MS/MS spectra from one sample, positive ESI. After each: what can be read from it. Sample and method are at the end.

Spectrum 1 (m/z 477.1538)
147.044:100[C9H7O2+] 148.051:93[C9H8O2+•] 185.059:33[C12H9O2+] 137.059:30[C8H9O2+] 131.050:29 123.044:21[C7H7O2+] 149.060:19[C9H9O2+] 135.044:17[C8H7O2+] 132.056:15[C9H8O+•] 159.044:15[C10H7O2+] 297.077:14 163.038:14[C9H7O3+] 293.081:14 151.039:13[C8H7O3+] 107.049:12[C7H7O+] 103.053:11 265.084:11[C17H13O3+] 206.079:11 247.076:11[C17H11O2+] 119.047:11 235.077:11 219.082:10 129.070:10[C10H9+] 327.050:9[C17H11O7+ loss of C10H14O] 189.055:9[C11H9O3+] 195.066:9 177.055:9[C10H9O3+] 175.037:8
What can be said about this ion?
Ion formula C27H25O8+; adduct and structure open. (p = 0.94). Eluted at 288 s.

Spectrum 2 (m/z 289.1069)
137.059:100[C8H9O2+ loss of C8H8O3] 165.054:38[C9H9O3+ loss of C7H8O2] 109.064:13[C7H9O+ loss of C9H8O4] 122.035:11[C7H6O2+•] 138.063:9 94.042:3 166.057:3 133.028:3[C8H5O2+ loss of C8H12O3] 79.054:2[C6H7+] 135.044:2[C8H7O2+ loss of C8H10O3] 91.055:2[C7H7+ loss of C9H10O5] 150.029:2 110.036:2 107.049:1[C7H7O+ loss of C9H10O4] 81.070:1 289.110:1[precursor] 119.013:1 105.036:1 179.072:1 95.048:1[C6H7O+ loss of C10H10O4] 244.038:1
Which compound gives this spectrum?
Level 3: related to the [M+H]+ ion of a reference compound, COc1cc(O)cc(CCc2ccc(O)c(OC)c2)c1, with +O -H2 (+13.9793 Da). Ion C16H17O5+, neutral C16H16O5. Reads as CH2 oxidized to a carbonyl. The link is tentative. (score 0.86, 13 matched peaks). Eluted at 296 s.

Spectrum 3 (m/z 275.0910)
139.038:100[C7H7O3+ loss of C8H8O2] 111.044:39[C6H7O2+ loss of C9H8O3] 140.041:10 96.021:9 107.012:9 151.037:5 112.048:5 258.053:4 149.056:3 177.055:3 187.033:3 229.085:3 137.059:3 214.063:3 79.017:3
What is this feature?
Likely formula C15H14O5 ([M+H]+, ion C15H15O5+). (p = 0.86). Eluted at 304 s.
Ranked candidates for C15H14O5 [M+H]+: Afzelechin, Oc1ccc(C2Oc3cc(O)cc(O)c3CC2O)cc1 0.19 | something else 0.81

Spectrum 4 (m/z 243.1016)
165.070:100[C13H9+ loss of C2H6O3] 183.080:62[C13H11O+ loss of C2H4O2] 155.085:37[C12H11+ loss of C3H4O3] 153.069:33[C12H9+ loss of C3H6O3] 166.073:11 184.082:8 154.075:8 211.076:7 141.070:7[C11H9+ loss of C4H6O3] 193.066:7 168.057:6 182.072:5 181.063:4 156.089:4 129.070:3 152.061:3 169.061:2 210.069:2 157.063:2 142.075:2 194.072:2 131.048:2 115.053:1 128.060:1 167.078:1 212.084:1 164.065:1 121.064:1
Identity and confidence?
Ion formula C15H15O3+; adduct and structure open. (p = 1.00). Eluted at 312 s.

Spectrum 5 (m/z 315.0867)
149.059:100[C9H9O2+ loss of C8H6O4] 105.033:46[C7H5O+] 147.046:14 297.040:11 150.062:10 211.077:10 227.068:9 239.070:9[C15H11O3+ loss of C2H4O3] 283.058:8[C16H11O5+ loss of CH4O] 259.096:6[C15H15O4+ loss of C2O2] 268.033:6 251.032:6 149.011:5 223.042:5 197.063:5 240.074:5 148.051:5 107.047:5 207.041:4 224.046:4 199.074:4 196.052:4 195.054:4 167.048:4[C12H7O+ loss of C5H8O5] 131.045:4 240.037:4 137.057:4 109.102:4
What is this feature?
Ion formula C17H15O6+; adduct and structure open. (p = 0.96). Eluted at 316 s.

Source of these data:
Source given for the study: food metagenome
MS platform: maXis
Study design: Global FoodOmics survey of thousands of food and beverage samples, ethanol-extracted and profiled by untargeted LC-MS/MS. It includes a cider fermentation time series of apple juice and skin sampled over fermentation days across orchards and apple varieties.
Material: food
Method: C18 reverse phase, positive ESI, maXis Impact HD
Extract: ethanol-water
Study: GFOP - Food - Plate1-26;28
MassIVE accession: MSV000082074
